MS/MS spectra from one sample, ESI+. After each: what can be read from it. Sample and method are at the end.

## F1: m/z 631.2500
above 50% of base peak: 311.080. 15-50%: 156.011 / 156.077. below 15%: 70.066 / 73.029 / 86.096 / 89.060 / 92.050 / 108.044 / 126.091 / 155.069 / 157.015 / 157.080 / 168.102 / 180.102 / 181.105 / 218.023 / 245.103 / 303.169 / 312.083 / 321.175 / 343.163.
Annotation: No confident match or formula. RT 3.1 min.

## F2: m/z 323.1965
above 50% of base peak: 108.081 [C7H10N+] / 168.102 [C9H14NO2+] / 180.102 [C10H14NO2+]. 15-50%: 166.086 [C9H12NO2+] / 305.185 [C17H25N2O3+ (loss of H2O)]. below 15%: 83.086 / 95.086 / 109.084 / 124.076 / 126.091 [C7H12NO+] / 138.091 [C8H12NO+] / 150.091 [C9H12NO+] / 156.102 [C8H14NO2+] / 167.091 / 169.106 / 180.049 / 181.105 / 198.113 / 245.165 [C15H21N2O+ (loss of C2H6O3)] / 246.169 / 278.222 / 306.189.
Annotation: Ion formula probably C17H27N2O4+. Confidence 0.64. RT 2.9 min.

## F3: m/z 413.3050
above 50% of base peak: 109.101 [C8H13+] / 377.284 [C27H37O+ (loss of 2 H2O)] / 395.295 [C27H39O2+ (loss of H2O)] / 413.305 [C27H41O3+ (precursor)]. 15-50%: 81.070 / 95.086 [C7H11+] / 105.070 [C8H9+] / 107.086 [C8H11+] / 119.086 [C9H11+] / 145.101 [C11H13+] / 157.101 [C12H13+] / 159.117 [C12H15+] / 171.117 [C13H15+] / 182.118 / 195.117 [C15H15+] / 209.133 [C16H17+] / 223.148 [C17H19+] / 251.179 [C19H23+] / 269.190 [C19H25O+] / 307.201 / 378.288 / 396.298.
Annotation: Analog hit: 5beta-Bufol | CC(CCCC(C)(O)CO)C1CCC2C3C(O)CC4CC(O)CCC4(C)C3CC(O)C12C | [M+H-2H2O]+ | delta -4.0313 | -H4. (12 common, 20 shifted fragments) Ion formula C27H41O3+. Treat the relationship as a lead only. RT 2.8 min.

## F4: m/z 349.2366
above 50% of base peak: 349.238 [C21H33O4+ (precursor)]. 15-50%: 95.086 [C7H11+] / 107.085 [C8H11+] / 121.101 [C9H13+] / 135.117 [C10H15+] / 147.117 [C11H15+] / 267.210 [C20H27+ (loss of CH6O4)] / 313.215 [C21H29O2+ (loss of 2 H2O)] / 331.227 [C21H31O3+ (loss of H2O)]. below 15%: 81.070 [C6H9+] / 93.070 [C7H9+] / 109.101 [C8H13+] / 119.086 [C9H11+] / 131.086 [C10H11+] / 133.101 [C10H13+] / 145.101 [C11H13+] / 159.117 [C12H15+] / 171.117 [C13H15+] / 241.195 / 295.203 / 301.215 / 314.218.
Annotation: Level 3: related to the [M+H]+ ion of Digitoxigenin, CC12CCC(O)CC1CCC1C2CCC2(C)C(C3=CC(=O)OC3)CCC12O, with -C2H2 (-26.0157 Da). (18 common, 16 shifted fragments) Ion C21H33O4+, neutral C21H32O4. Probably C2H2 fewer; the site is not known. The link is tentative. RT 2.9 min.

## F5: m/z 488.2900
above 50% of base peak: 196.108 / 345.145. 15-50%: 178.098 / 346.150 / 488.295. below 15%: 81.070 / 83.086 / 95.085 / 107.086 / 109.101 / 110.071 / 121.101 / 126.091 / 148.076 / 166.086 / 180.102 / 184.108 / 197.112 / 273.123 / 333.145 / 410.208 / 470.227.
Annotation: Unknown. RT 3.1 min.

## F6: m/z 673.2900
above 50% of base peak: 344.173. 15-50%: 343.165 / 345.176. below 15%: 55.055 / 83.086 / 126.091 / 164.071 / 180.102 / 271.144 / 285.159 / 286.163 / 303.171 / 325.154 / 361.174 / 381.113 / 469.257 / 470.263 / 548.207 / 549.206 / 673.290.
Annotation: Unassigned. RT 2.8 min.

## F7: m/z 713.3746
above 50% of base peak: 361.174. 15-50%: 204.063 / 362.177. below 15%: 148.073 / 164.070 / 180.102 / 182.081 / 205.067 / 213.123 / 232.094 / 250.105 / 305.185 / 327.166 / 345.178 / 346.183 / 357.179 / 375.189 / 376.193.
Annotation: No confident match or formula. RT 2.9 min.

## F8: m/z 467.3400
above 50% of base peak: 377.284 [C27H37O+ (loss of H10O5)] / 395.295 [C27H39O2+ (loss of H8O4)] / 413.306 [C27H41O3+ (loss of 3 H2O)]. 15-50%: 81.070 [C6H9+] / 95.086 [C7H11+] / 99.080 [C6H11O+] / 101.060 [C5H9O2+] / 107.086 [C8H11+] / 109.101 [C8H13+] / 115.076 [C6H11O2+] / 141.091 [C8H13O2+] / 145.101 [C11H13+] / 156.077 / 159.117 [C12H15+] / 195.138 [C12H19O2+] / 251.180 [C19H23+] / 253.195 [C19H25+] / 269.190 / 281.226 / 299.236 / 396.298 / 414.309.
Annotation: Likely formula C27H46O6 ([M+H]+, ion C27H47O6+). Likely class: Steroids and steroid derivatives. Confidence 0.92. RT 2.9 min.

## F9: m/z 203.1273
above 50% of base peak: 121.101 [C9H13+ (loss of CH6O4)] / 139.112 [C9H15O+ (loss of CH2O2 + H2O)] / 203.127 [C10H19O4+ (precursor)]. 15-50%: 69.070 [C5H9+] / 81.070 [C6H9+] / 93.070 [C7H9+] / 97.065 [C6H9O+] / 97.101 [C7H13+]. below 15%: 55.055 [C4H7+] / 67.055 [C5H7+] / 79.054 [C6H7+] / 83.049 [C5H7O+] / 95.086 [C7H11+] / 107.086 [C8H11+ (loss of C2H8O4)] / 111.117 [C8H15+ (loss of C2H4O4)] / 119.086 / 122.104 / 131.086 [C10H11+ (loss of H8O4)] / 140.115 / 149.096 [C10H13O+ (loss of 3 H2O)] / 157.122 / 185.117.
Annotation: Neutral formula C10H18O4 ([M+H]+); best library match Sebacic acid, SMILES C(CCCCC(=O)O)CCCC(=O)O. In shorthand, FA 10:1;O2. (Lipids and lipid-like molecules / Fatty Acyls). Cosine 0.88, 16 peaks. RT 3.2 min.

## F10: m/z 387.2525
above 50% of base peak: 157.101 [C12H13+] / 175.112 [C12H15O+] / 193.122 [C12H17O2+] / 351.232 [C24H31O2+ (loss of 2 H2O)] / 369.242 [C24H33O3+ (loss of H2O)] / 387.254 [C24H35O4+ (precursor)]. 15-50%: 81.070 [C6H9+] / 93.070 [C7H9+] / 95.085 [C7H11+] / 99.044 [C5H7O2+] / 107.085 [C8H11+] / 119.085 [C9H11+] / 133.101 [C10H13+] / 145.101 [C11H13+] / 147.117 [C11H15+] / 155.085 [C12H11+] / 159.117 [C12H15+] / 167.107 [C10H15O2+] / 197.132 [C15H17+] / 211.148 [C16H19+] / 352.236 / 370.245.
Annotation: Composition C24H35O4+; not identified further. Likely class: Steroids and steroid derivatives. Confidence 0.96. RT 3.2 min.
Chance of each structure: 2beta,3beta-Dihydroxy-6-oxo-5alpha-chol-7-en-24-oic acid, CC(CCC(=O)O)C1CCC2C3=CC(=O)C4CC(O)C(O)CC4(C)C3CCC21C as [M+H-H2O]+ 0.07; CC(C=CC(=O)O)C1CCC2C3C(=O)C=C4CC(O)CCC4(C)C3CCC12C as [M+H]+ (in silico) 0.06; other 0.87

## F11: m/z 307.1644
above 50% of base peak: 138.091 [C8H12NO+] / 150.055 [C8H8NO2+] / 272.128 [C16H18NO3+ (loss of H2O + NH3)] / 289.154 [C16H21N2O3+ (loss of H2O)]. 15-50%: 97.065 [C6H9O+] / 108.044 [C6H6NO+] / 122.060 [C7H8NO+] / 140.107 [C8H14NO+] / 164.071 [C9H10NO2+] / 230.118 [C14H16NO2+ (loss of C2H7NO2)] / 244.133 [C15H18NO2+ (loss of CH5NO2)] / 290.133 / 307.165 [C16H23N2O4+ (precursor)]. below 15%: 95.086 [C7H11+] / 96.081 [C6H10N+] / 151.058 / 152.071 [C8H10NO2+] / 180.102 [C10H14NO2+] / 181.105 / 273.131 / 290.162 / 291.141.
Annotation: Composition C16H23N2O4+; not identified further. Confidence 0.98. RT 2.9 min.

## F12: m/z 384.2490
above 50% of base peak: 164.071 [C9H10NO2+] / 182.081 [C9H12NO3+]. below 15%: 55.055 / 60.081 / 81.070 / 83.086 / 85.029 [C4H5O2+] / 93.070 / 95.086 / 126.091 [C7H12NO+] / 133.102 / 136.076 / 145.101 / 153.037 / 165.074 / 180.102 [C10H14NO2+] / 181.106 / 183.085 / 195.084 / 212.129 / 285.185 / 367.225.
Annotation: C19H34N3O5+ fits the precursor and fragments; [M+H]+ of C19H33N3O5. Structure not assigned. RT 2.9 min.

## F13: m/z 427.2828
above 50% of base peak: 409.274 [C27H37O3+ (loss of H2O)] / 427.284 [C27H39O4+ (precursor)]. 15-50%: 81.070 [C6H9+] / 95.086 [C7H11+] / 101.060 [C5H9O2+] / 105.070 [C8H9+] / 107.085 [C8H11+] / 109.101 [C8H13+] / 113.096 [C7H13O+] / 145.101 [C11H13+] / 157.101 [C12H13+] / 159.117 [C12H15+] / 171.117 [C13H15+] / 195.117 [C15H15+] / 197.132 [C15H17+] / 209.133 [C16H17+] / 223.148 [C17H19+] / 251.180 [C19H23+] / 317.210 [C20H29O3+] / 363.268 [C26H35O+ (loss of CH2O2 + H2O)] / 381.280 [C26H37O2+ (loss of CH2O2)] / 410.277.
Annotation: Composition C27H39O4+; not identified further. Likely class: Steroids and steroid derivatives. Confidence 1.00. RT 2.9 min.

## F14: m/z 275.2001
above 50% of base peak: 95.086 [C7H11+] / 121.101 [C9H13+]. 15-50%: 81.070 [C6H9+] / 107.086 [C8H11+] / 109.101 [C8H13+] / 229.195 [C17H25+ (loss of CH2O2)] / 275.201 [C18H27O2+ (precursor)]. below 15%: 93.070 [C7H9+] / 96.089 / 105.070 [C8H9+] / 119.086 [C9H11+] / 122.104 / 133.101 [C10H13+] / 139.112 [C9H15O+] / 147.117 [C11H15+] / 159.117 [C12H15+] / 167.107 [C10H15O2+] / 173.133 [C13H17+] / 210.185 / 228.196 / 230.198 / 257.190 [C18H25O+ (loss of H2O)].
Annotation: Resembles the [M+H]+ spectrum of 7-ethenyl-1,4a,7-trimethyl-3,4,4b,5,6,9,10,10a-octahydro-2H-phenanthrene-1-carboxylic acid (C=CC1(C)C=C2CCC3C(C)(C(=O)O)CCCC3(C)C2CC1, m/z 303.2319); the precursor differs by -C2H4. (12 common, 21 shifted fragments) So [M+H]+ of C18H26O2. The scaffold is a hypothesis. RT 3.0 min.

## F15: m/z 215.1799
above 50% of base peak: 133.101 [C10H13+ (loss of C6H10)] / 215.180 [C16H23+ (precursor)]. 15-50%: 83.086 [C6H11+] / 147.117 [C11H15+ (loss of C5H8)] / 159.117 [C12H15+ (loss of C4H8)] / 161.047 / 170.052 / 193.028. below 15%: 55.055 [C4H7+] / 69.070 [C5H9+] / 81.070 [C6H9+] / 95.086 [C7H11+] / 105.070 [C8H9+] / 107.086 [C8H11+] / 109.101 [C8H13+] / 119.086 [C9H11+ (loss of C7H12)] / 134.104 / 141.001 / 145.101 [C11H13+ (loss of C5H10)] / 156.012 / 173.132 [C13H17+ (loss of C3H6)] / 202.033.
Annotation: Composition C16H23+; not identified further. Confidence 1.00. RT 3.1 min.

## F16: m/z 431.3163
above 50% of base peak: 109.101 [C8H13+] / 377.284 [C27H37O+ (loss of 3 H2O)] / 395.295 [C27H39O2+ (loss of 2 H2O)] / 413.305 [C27H41O3+ (loss of H2O)]. 15-50%: 67.055 [C5H7+] / 81.070 [C6H9+] / 95.086 [C7H11+] / 107.086 [C8H11+] / 145.101 [C11H13+] / 157.101 [C12H13+] / 159.117 [C12H15+] / 209.132 [C16H17+] / 223.148 [C17H19+] / 251.179 / 269.190 [C19H25O+] / 378.288 / 396.298 / 414.309 / 431.316 [C27H43O4+ (precursor)]. below 15%: 93.070 [C7H9+] / 121.101 [C9H13+] / 195.117 [C15H15+].
Annotation: Composition C27H43O4+; not identified further. Likely class: Steroids and steroid derivatives. Confidence 1.00. RT 2.8 min.

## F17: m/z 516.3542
above 50% of base peak: 409.273 / 427.285 [C27H39O4+ (loss of H11NO4)]. 15-50%: 108.048 / 251.179 [C19H23+] / 410.276 / 428.288 / 445.295 [C27H41O5+ (loss of H9NO3)] / 446.299. below 15%: 81.070 [C6H9+] / 86.097 / 95.085 [C7H11+] / 107.086 [C8H11+] / 113.096 [C7H13O+] / 126.092 / 157.101 [C12H13+] / 159.117 [C12H15+] / 180.102 [C10H14NO2+] / 209.133 [C16H17+] / 269.191 [C19H25O+] / 363.268 / 379.282 [C23H39O4+] / 381.281 [C26H37O2+].
Annotation: Composition C27H50NO8+; not identified further. Likely class: Steroids and steroid derivatives. Confidence 0.91. RT 2.9 min.

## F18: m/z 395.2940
above 50% of base peak: 377.284 [C27H37O+ (loss of H2O)] / 395.294 [C27H39O2+ (precursor)]. 15-50%: 81.070 [C6H9+] / 95.086 [C7H11+] / 107.086 [C8H11+] / 109.101 [C8H13+] / 110.071 / 145.101 [C11H13+] / 156.077 / 157.101 [C12H13+] / 159.117 [C12H15+] / 223.148 [C17H19+] / 251.179 [C19H23+] / 350.244 / 378.288. below 15%: 93.070 [C7H9+] / 105.070 [C8H9+] / 119.086 [C9H11+] / 121.101 [C9H13+] / 171.117 [C13H15+] / 195.117 [C15H15+] / 209.132 [C16H17+].
Annotation: Composition C27H39O2+; not identified further. Likely class: Steroids and steroid derivatives. Confidence 0.99. May be an in-source fragment of F16. RT 2.9 min.

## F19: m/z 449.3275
above 50% of base peak: 109.101 [C8H13+] / 377.284 [C27H37O+ (loss of H8O4)] / 395.295 [C27H39O2+ (loss of 3 H2O)] / 413.306 [C27H41O3+ (loss of 2 H2O)]. 15-50%: 81.070 [C6H9+] / 93.070 [C7H9+] / 95.086 [C7H11+] / 107.086 [C8H11+] / 119.086 [C9H11+] / 121.101 [C9H13+] / 145.101 [C11H13+] / 157.101 [C12H13+] / 159.117 [C12H15+] / 171.117 [C13H15+] / 209.133 [C16H17+] / 223.149 [C17H19+] / 251.179 / 269.190 / 378.288 / 396.298 / 414.310 / 431.317 [C27H43O4+ (loss of H2O)].
Annotation: Composition C27H45O5+; not identified further. Likely class: Steroids and steroid derivatives. Confidence 1.00. RT 2.9 min.

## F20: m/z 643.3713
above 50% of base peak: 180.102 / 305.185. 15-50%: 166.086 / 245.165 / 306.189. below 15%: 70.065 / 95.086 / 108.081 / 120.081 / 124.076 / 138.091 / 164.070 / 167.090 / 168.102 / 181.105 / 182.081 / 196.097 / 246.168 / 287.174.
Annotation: Unknown. RT 2.9 min.

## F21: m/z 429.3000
above 50% of base peak: 81.070 [C6H9+] / 95.086 [C7H11+] / 107.086 [C8H11+] / 109.101 [C8H13+] / 411.291 [C27H39O3+ (loss of H2O)] / 429.302 [C27H41O4+ (precursor)]. 15-50%: 69.070 [C5H9+] / 83.086 [C6H11+] / 93.070 [C7H9+] / 105.070 [C8H9+] / 119.086 [C9H11+] / 121.101 [C9H13+] / 133.101 [C10H13+] / 145.101 [C11H13+] / 147.117 [C11H15+] / 157.101 [C12H13+] / 159.117 [C12H15+] / 180.102 / 211.148 [C16H19+] / 275.163 [C17H23O3+] / 393.280 [C27H37O2+ (loss of 2 H2O)] / 412.296.
Annotation: Composition C27H41O4+; not identified further. Confidence 1.00. RT 3.1 min.

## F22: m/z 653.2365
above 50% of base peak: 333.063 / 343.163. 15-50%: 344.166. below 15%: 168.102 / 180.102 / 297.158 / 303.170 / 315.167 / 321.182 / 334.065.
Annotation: No annotation. RT 3.1 min.

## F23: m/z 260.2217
above 50% of base peak: 224.201 [C14H26NO+ (loss of 2 H2O)] / 242.211 [C14H28NO2+ (loss of H2O)] / 260.222 [C14H30NO3+ (precursor)]. 15-50%: 186.104 / 243.215. below 15%: 55.055 [C4H7+] / 69.070 [C5H9+] / 81.070 [C6H9+] / 83.086 [C6H11+] / 95.085 [C7H11+] / 97.101 [C7H13+] / 107.085 [C8H11+] / 109.101 [C8H13+] / 119.086 [C9H11+] / 121.101 [C9H13+] / 123.117 [C9H15+] / 133.101 [C10H13+] / 187.107 / 189.163 [C14H21+ (loss of H9NO3)] / 199.112 / 225.204 / 244.109.
Annotation: Likely formula C14H29NO3 ([M+H]+, ion C14H30NO3+). Likely class: Fatty Acyls. Confidence 0.97. RT 3.0 min.

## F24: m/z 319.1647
above 50% of base peak: 148.076 [C9H10NO+] / 166.086 [C9H12NO2+] / 194.081 [C10H12NO3+]. 15-50%: 273.159 [C16H21N2O2+ (loss of CH2O2)] / 301.154 [C17H21N2O3+ (loss of H2O)]. below 15%: 124.076 [C7H10NO+] / 126.091 / 132.081 / 135.068 / 136.076 / 149.079 / 150.092 / 167.090 / 176.070 / 178.086 / 195.084 / 231.149 [C14H19N2O+ (loss of C3H4O3)] / 259.144 / 274.163 / 291.169 [C16H23N2O3+ (loss of CO)] / 302.157 / 319.165 [C17H23N2O4+ (precursor)].
Annotation: Composition C17H23N2O4+; not identified further. Confidence 1.00. RT 3.0 min.

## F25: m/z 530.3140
above 50% of base peak: 124.043 / 335.237. 15-50%: 95.085 [C7H11+] / 206.084 / 307.241 / 325.253 [C23H33O+] / 353.248 [C24H33O2+] / 476.284 / 478.261 [C26H42NO3P2+ (loss of CH8O2)]. below 15%: 81.070 [C6H9+] / 109.101 [C8H13+] / 121.101 [C9H13+] / 126.022 / 157.101 [C12H13+] / 159.117 [C12H15+] / 180.102 [C10H14NO2+] / 253.195 [C19H25+] / 317.227 [C24H29+] / 336.240 / 458.271 / 496.272 [C26H44NO4P2+ (loss of CH6O)] / 512.304 [C27H48NO4P2+ (loss of H2O)].
Annotation: Level 4: C27H49NO5P2 | [M+H]+. RT 3.2 min.

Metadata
Species: Rattus norvegicus
Mass spectrometer: Q Exactive
Study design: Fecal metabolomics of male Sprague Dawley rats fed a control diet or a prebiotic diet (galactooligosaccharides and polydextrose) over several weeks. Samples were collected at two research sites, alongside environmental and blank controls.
This injection: material: feces
Project: ONR RatStudy
Tags: Sleep Deprivation
